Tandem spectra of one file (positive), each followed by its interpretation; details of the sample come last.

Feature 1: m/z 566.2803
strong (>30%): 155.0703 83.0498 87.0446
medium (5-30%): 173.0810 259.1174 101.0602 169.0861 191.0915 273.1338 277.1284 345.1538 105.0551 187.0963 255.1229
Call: C25H44NO13+; most likely C25H40O13 as [M+NH4]+. No structure assigned. (p = 0.99). Observed at 8.6 min.
Annotated peaks: m/z 83.0498 C5H7O+ | m/z 87.0446 C4H7O2+ | m/z 101.0602 C5H9O2+ | m/z 105.0551 C4H9O3+ | m/z 155.0703 C8H11O3+ | m/z 169.0861 C9H13O3+ | m/z 173.0810 C8H13O4+ | m/z 187.0963 C9H15O4+ | m/z 191.0915 C8H15O5+ | m/z 255.1229 C13H19O5+ | m/z 259.1174 C12H19O6+ | m/z 273.1338 C13H21O6+ | m/z 277.1284 C12H21O7+ | m/z 345.1538 C16H25O8+

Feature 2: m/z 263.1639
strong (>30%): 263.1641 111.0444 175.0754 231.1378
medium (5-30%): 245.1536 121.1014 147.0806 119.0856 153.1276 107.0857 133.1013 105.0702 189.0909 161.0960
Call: Ion formula C16H23O3+; adduct and structure open. (p = 1.00). Observed at 8.6 min.
Annotated peaks: m/z 105.0702 C8H9+ | m/z 107.0857 C8H11+ | m/z 111.0444 C6H7O2+ | m/z 119.0856 C9H11+ | m/z 147.0806 C10H11O+ | m/z 153.1276 C10H17O+ | m/z 161.0960 C11H13O+ | m/z 175.0754 C11H11O2+ (C5H12O lost) | m/z 189.0909 C12H13O2+ (C4H10O lost) | m/z 231.1378 C15H19O2+ (CH4O lost) | m/z 245.1536 C16H21O2+ (H2O lost) | m/z 263.1641 C16H23O3+ precursor

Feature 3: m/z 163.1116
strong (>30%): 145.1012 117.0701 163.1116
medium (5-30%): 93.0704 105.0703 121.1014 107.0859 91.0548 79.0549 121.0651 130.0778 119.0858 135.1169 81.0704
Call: Ion formula C11H15O+; adduct and structure open. (p = 1.00). Observed at 8.5 min.
Annotated peaks: m/z 79.0549 C6H7+ (C5H8O lost) | m/z 81.0704 C6H9+ (C5H6O lost) | m/z 91.0548 C7H7+ (C4H8O lost) | m/z 93.0704 C7H9+ (C4H6O lost) | m/z 105.0703 C8H9+ (C3H6O lost) | m/z 107.0859 C8H11+ (C3H4O lost) | m/z 117.0701 C9H9+ (C2H6O lost) | m/z 119.0858 C9H11+ (C2H4O lost) | m/z 121.0651 C8H9O+ (C3H6 lost) | m/z 130.0778 C10H10+• | m/z 135.1169 C10H15+ (CO lost) | m/z 163.1116 C11H15O+ precursor

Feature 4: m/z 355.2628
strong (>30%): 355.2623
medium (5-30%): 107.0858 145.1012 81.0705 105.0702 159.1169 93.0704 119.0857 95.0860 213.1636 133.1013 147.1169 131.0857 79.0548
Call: Ion formula C24H35O2+; adduct and structure open. Class: Steroids and steroid derivatives. (p = 1.00). Observed at 8.7 min.
Annotated peaks: m/z 79.0548 C6H7+ | m/z 81.0705 C6H9+ | m/z 93.0704 C7H9+ | m/z 95.0860 C7H11+ | m/z 105.0702 C8H9+ | m/z 107.0858 C8H11+ | m/z 119.0857 C9H11+ | m/z 147.1169 C11H15+ | m/z 159.1169 C12H15+ | m/z 213.1636 C16H21+ | m/z 355.2623 C24H35O2+ precursor

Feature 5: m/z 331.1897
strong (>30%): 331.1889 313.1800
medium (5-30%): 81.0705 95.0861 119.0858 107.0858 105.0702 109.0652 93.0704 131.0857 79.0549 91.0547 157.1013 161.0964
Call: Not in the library, but it fragments like 9-hydroxy-1,4a-dimethyl-7-propan-2-yl-2,3,4,9,10,10a-hexahydrophenanthrene-1-carboxylic acid (CC(C)c1ccc2c(c1)C(O)CC1C(C)(C(=O)O)CCCC21C) offset by +13.9793 = +O -H2. So [M+H]+ of C20H26O4. Treat the relationship as a lead only. Observed at 8.4 min.
Annotated peaks: m/z 79.0549 C6H7+ | m/z 81.0705 C6H9+ | m/z 91.0547 C7H7+ | m/z 93.0704 C7H9+ | m/z 95.0861 C7H11+ | m/z 105.0702 C8H9+ | m/z 107.0858 C8H11+ | m/z 109.0652 C7H9O+ | m/z 119.0858 C9H11+ | m/z 157.1013 C12H13+ | m/z 161.0964 C11H13O+ | m/z 331.1889 C20H27O4+ precursor

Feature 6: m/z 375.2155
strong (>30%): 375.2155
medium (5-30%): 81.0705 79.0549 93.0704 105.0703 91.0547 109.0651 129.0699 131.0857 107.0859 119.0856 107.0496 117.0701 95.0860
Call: Ion formula C22H31O5+; adduct and structure open. (p = 1.00). Observed at 8.4 min.
Annotated peaks: m/z 79.0549 C6H7+ | m/z 81.0705 C6H9+ | m/z 91.0547 C7H7+ | m/z 93.0704 C7H9+ | m/z 95.0860 C7H11+ | m/z 105.0703 C8H9+ | m/z 107.0496 C7H7O+ | m/z 107.0859 C8H11+ | m/z 109.0651 C7H9O+ | m/z 117.0701 C9H9+ | m/z 119.0856 C9H11+ | m/z 129.0699 C10H9+ | m/z 375.2155 C22H31O5+ precursor

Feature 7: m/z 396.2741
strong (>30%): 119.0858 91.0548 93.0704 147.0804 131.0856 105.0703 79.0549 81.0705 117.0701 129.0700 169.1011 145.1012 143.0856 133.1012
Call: C22H38NO5+; most likely C22H34O5 as [M+NH4]+. No structure assigned. (p = 0.88). Observed at 8.7 min.
Annotated peaks: m/z 79.0549 C6H7+ | m/z 81.0705 C6H9+ | m/z 91.0548 C7H7+ | m/z 93.0704 C7H9+ | m/z 105.0703 C8H9+ | m/z 117.0701 C9H9+ | m/z 119.0858 C9H11+ | m/z 129.0700 C10H9+ | m/z 143.0856 C11H11+ | m/z 147.0804 C10H11O+ | m/z 169.1011 C13H13+

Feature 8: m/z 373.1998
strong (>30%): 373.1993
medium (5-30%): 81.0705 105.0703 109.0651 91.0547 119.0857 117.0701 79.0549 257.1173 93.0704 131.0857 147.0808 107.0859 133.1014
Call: Level 3: related to the [M+H]+ ion of Canrenoic acid, CC12CCC(=O)C=C1C=CC1C2CCC2(C)C1CCC2(O)CCC(=O)O, with +O -H2 (+13.9793 Da). Formula C22H28O5, [M+H]+. Treat the relationship as a lead only. Observed at 8.5 min.
Annotated peaks: m/z 79.0549 C6H7+ | m/z 81.0705 C6H9+ | m/z 91.0547 C7H7+ | m/z 93.0704 C7H9+ | m/z 105.0703 C8H9+ | m/z 107.0859 C8H11+ | m/z 109.0651 C7H9O+ | m/z 117.0701 C9H9+ | m/z 119.0857 C9H11+ | m/z 147.0808 C10H11O+ | m/z 373.1993 C22H29O5+ precursor

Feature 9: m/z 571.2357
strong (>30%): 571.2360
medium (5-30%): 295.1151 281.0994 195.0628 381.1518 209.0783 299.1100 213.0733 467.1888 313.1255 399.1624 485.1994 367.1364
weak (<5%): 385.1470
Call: C25H40NaO13+; most likely C25H40O13 as [M+Na]+. No structure assigned. (p = 0.99). Observed at 8.5 min.
Possible structures for C25H40O13 [M+Na]+ (probability): COC(=O)CC(C)OC(=O)CC(C)OC(=O)CC(C)OC(=O)CC(C)OC(=O)CC(C)OC(=O)CC(C)O (in silico) (0.08) | CCC(O)C(=O)OC(CC)C(=O)OC(CC)C(=O)OC(CC)C(=O)OC(CC)C(=O)OC(CC)C(=O)OC (0.05) | none of these (0.87)
Annotated peaks: m/z 195.0628 C8H12NaO4+ | m/z 209.0783 C9H14NaO4+ | m/z 213.0733 C8H14NaO5+ | m/z 281.0994 C12H18NaO6+ | m/z 295.1151 C13H20NaO6+ | m/z 299.1100 C12H20NaO7+ | m/z 313.1255 C13H22NaO7+ | m/z 367.1364 C16H24NaO8+ | m/z 381.1518 C17H26NaO8+ | m/z 385.1470 C16H26NaO9+ | m/z 399.1624 C17H28NaO9+ | m/z 467.1888 C21H32NaO10+ | m/z 485.1994 C21H34NaO11+ (C4H6O2 lost) | m/z 571.2360 C25H40NaO13+ precursor

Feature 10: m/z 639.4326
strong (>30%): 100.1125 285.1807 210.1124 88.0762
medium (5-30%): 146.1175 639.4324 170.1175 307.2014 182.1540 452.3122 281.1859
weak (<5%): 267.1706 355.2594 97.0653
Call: C33H59N4O8+; most likely C33H58N4O8 as [M+H]+. No structure assigned. (p = 0.91). Observed at 8.4 min.
Annotated peaks: m/z 88.0762 C4H10NO+ | m/z 97.0653 C6H9O+ | m/z 100.1125 C6H14N+ | m/z 146.1175 C7H16NO2+ | m/z 170.1175 C9H16NO2+ | m/z 182.1540 C11H20NO+ | m/z 210.1124 C11H16NO3+ | m/z 267.1706 C14H23N2O3+ | m/z 281.1859 C15H25N2O3+ | m/z 285.1807 C14H25N2O4+ | m/z 307.2014 C17H27N2O3+ | m/z 355.2594 C19H35N2O4+ | m/z 452.3122 C24H42N3O5+ | m/z 639.4324 C33H59N4O8+ precursor

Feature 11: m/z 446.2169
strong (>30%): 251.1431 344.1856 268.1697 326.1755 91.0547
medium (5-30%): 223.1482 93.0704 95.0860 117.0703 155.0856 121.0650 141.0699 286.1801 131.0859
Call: Ion formula C24H32NO7+; adduct and structure open. (p = 0.93). Observed at 8.6 min.
Annotated peaks: m/z 91.0547 C7H7+ | m/z 93.0704 C7H9+ | m/z 95.0860 C7H11+ | m/z 117.0703 C9H9+ | m/z 121.0650 C8H9O+ | m/z 141.0699 C11H9+ | m/z 155.0856 C12H11+ | m/z 223.1482 C17H19+ | m/z 251.1431 C18H19O+ | m/z 268.1697 C18H22NO+ | m/z 286.1801 C18H24NO2+ | m/z 326.1755 C20H24NO3+ | m/z 344.1856 C20H26NO4+

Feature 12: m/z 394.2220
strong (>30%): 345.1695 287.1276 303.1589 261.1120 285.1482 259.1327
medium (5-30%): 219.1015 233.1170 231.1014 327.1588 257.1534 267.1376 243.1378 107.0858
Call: C21H32NO6+; most likely C21H28O6 as [M+NH4]+. No structure assigned. (p = 0.97). Observed at 8.4 min.
Annotated peaks: m/z 107.0858 C8H11+ | m/z 219.1015 C13H15O3+ | m/z 231.1014 C14H15O3+ | m/z 233.1170 C14H17O3+ | m/z 243.1378 C16H19O2+ | m/z 257.1534 C17H21O2+ | m/z 259.1327 C16H19O3+ | m/z 261.1120 C15H17O4+ | m/z 267.1376 C18H19O2+ | m/z 285.1482 C18H21O3+ | m/z 303.1589 C18H23O4+ (C3H9NO2 lost) | m/z 327.1588 C20H23O4+ (CH9NO2 lost) | m/z 345.1695 C20H25O5+ (CH7NO lost)

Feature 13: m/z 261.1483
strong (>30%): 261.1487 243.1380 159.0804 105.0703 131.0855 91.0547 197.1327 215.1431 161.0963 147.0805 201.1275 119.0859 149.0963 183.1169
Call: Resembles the [M+H]+ spectrum of Damsin (C=C1C(=O)OC2C1CCC(C)C1CCC(=O)C12C, m/z 249.1485); the precursor differs by +C. That gives C16H20O3 ([M+H]+). Treat the relationship as a lead only. Observed at 8.6 min.
Annotated peaks: m/z 91.0547 C7H7+ | m/z 105.0703 C8H9+ | m/z 119.0859 C9H11+ | m/z 147.0805 C10H11O+ | m/z 149.0963 C10H13O+ | m/z 159.0804 C11H11O+ | m/z 161.0963 C11H13O+ | m/z 183.1169 C14H15+ (C2H6O3 lost) | m/z 197.1327 C15H17+ (CH2O2 + H2O lost) | m/z 201.1275 C14H17O+ (C2H4O2 lost) | m/z 215.1431 C15H19O+ (CH2O2 lost) | m/z 243.1380 C16H19O2+ (H2O lost) | m/z 261.1487 C16H21O3+ precursor

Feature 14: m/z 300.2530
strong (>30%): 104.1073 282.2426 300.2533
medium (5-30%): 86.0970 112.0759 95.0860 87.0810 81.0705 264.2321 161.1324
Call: C17H34NO3+; most likely C17H33NO3 as [M+H]+. No structure assigned. (p = 0.93). Observed at 8.3 min.
Annotated peaks: m/z 81.0705 C6H9+ | m/z 86.0970 C5H12N+ | m/z 87.0810 C5H11O+ | m/z 95.0860 C7H11+ | m/z 104.1073 C5H14NO+ | m/z 112.0759 C6H10NO+ | m/z 161.1324 C12H17+ | m/z 264.2321 C17H30NO+ (2 H2O lost) | m/z 282.2426 C17H32NO2+ (H2O lost) | m/z 300.2533 C17H34NO3+ precursor

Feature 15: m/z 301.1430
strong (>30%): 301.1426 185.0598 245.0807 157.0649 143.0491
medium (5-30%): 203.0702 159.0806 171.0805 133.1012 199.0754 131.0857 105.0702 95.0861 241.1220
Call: Ion formula C18H21O4+; adduct and structure open. (p = 0.98). Observed at 8.7 min.
Annotated peaks: m/z 95.0861 C7H11+ | m/z 105.0702 C8H9+ | m/z 143.0491 C10H7O+ | m/z 157.0649 C11H9O+ | m/z 159.0806 C11H11O+ | m/z 171.0805 C12H11O+ | m/z 185.0598 C12H9O2+ | m/z 199.0754 C13H11O2+ | m/z 203.0702 C12H11O3+ (C6H10O lost) | m/z 241.1220 C16H17O2+ (C2H4O2 lost) | m/z 245.0807 C14H13O4+ (C4H8 lost) | m/z 301.1426 C18H21O4+ precursor

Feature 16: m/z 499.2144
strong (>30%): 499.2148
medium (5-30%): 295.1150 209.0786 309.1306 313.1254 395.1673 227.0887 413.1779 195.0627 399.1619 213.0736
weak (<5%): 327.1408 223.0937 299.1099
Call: C22H36NaO11+; most likely C22H36O11 as [M+Na]+. No structure assigned. (p = 0.93). Observed at 8.3 min.
Annotated peaks: m/z 195.0627 C8H12NaO4+ | m/z 209.0786 C9H14NaO4+ | m/z 213.0736 C8H14NaO5+ | m/z 223.0937 C10H16NaO4+ | m/z 227.0887 C9H16NaO5+ | m/z 295.1150 C13H20NaO6+ | m/z 299.1099 C12H20NaO7+ | m/z 309.1306 C14H22NaO6+ | m/z 313.1254 C13H22NaO7+ | m/z 327.1408 C14H24NaO7+ | m/z 395.1673 C18H28NaO8+ | m/z 399.1619 C17H28NaO9+ | m/z 413.1779 C18H30NaO9+ (C4H6O2 lost) | m/z 499.2148 C22H36NaO11+ precursor

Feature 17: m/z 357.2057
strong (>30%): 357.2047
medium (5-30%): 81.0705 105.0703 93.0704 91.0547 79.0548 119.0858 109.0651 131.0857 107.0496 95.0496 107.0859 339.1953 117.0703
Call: Ion formula C22H29O4+; adduct and structure open. (p = 1.00). Observed at 8.4 min.
Annotated peaks: m/z 79.0548 C6H7+ | m/z 81.0705 C6H9+ | m/z 91.0547 C7H7+ | m/z 93.0704 C7H9+ | m/z 95.0496 C6H7O+ | m/z 105.0703 C8H9+ | m/z 107.0496 C7H7O+ | m/z 107.0859 C8H11+ | m/z 109.0651 C7H9O+ | m/z 117.0703 C9H9+ | m/z 119.0858 C9H11+ | m/z 339.1953 C22H27O3+ (H2O lost) | m/z 357.2047 C22H29O4+ precursor

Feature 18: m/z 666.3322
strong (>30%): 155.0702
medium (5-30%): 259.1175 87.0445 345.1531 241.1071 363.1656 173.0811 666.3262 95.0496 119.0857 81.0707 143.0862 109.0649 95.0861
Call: C30H52NO15+; most likely C30H48O15 as [M+NH4]+. No structure assigned. (p = 0.94). Observed at 8.7 min.
Possible structures for C30H48O15 [M+NH4]+ (probability): CCOC(=O)CC(C)OC(=O)CC(C)OC(=O)CC(C)OC(=O)CC(C)OC(=O)CC(C)OC(=O)CC(C)OC(=O)CC(C)O (in silico) (0.14) | none of these (0.86)
Annotated peaks: m/z 81.0707 C6H9+ | m/z 87.0445 C4H7O2+ | m/z 95.0496 C6H7O+ | m/z 95.0861 C7H11+ | m/z 109.0649 C7H9O+ | m/z 119.0857 C9H11+ | m/z 143.0862 C11H11+ | m/z 155.0702 C8H11O3+ | m/z 173.0811 C8H13O4+ | m/z 241.1071 C12H17O5+ | m/z 259.1175 C12H19O6+ | m/z 363.1656 C16H27O9+ | m/z 666.3262 C30H52NO15+ precursor

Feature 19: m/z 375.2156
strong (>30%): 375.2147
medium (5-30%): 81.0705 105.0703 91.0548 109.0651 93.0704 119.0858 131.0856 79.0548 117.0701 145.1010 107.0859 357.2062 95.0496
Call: Unassigned. Observed at 8.7 min.

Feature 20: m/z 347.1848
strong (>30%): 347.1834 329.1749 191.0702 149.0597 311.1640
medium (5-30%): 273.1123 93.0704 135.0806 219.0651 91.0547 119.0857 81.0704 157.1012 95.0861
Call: Not annotated. Observed at 8.5 min.

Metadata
Source given for the study: environmental samples
Acquired on: Q Exactive
Sample: material: seawater dissolved organic matter; method: IODA acquisition, positive mode
Data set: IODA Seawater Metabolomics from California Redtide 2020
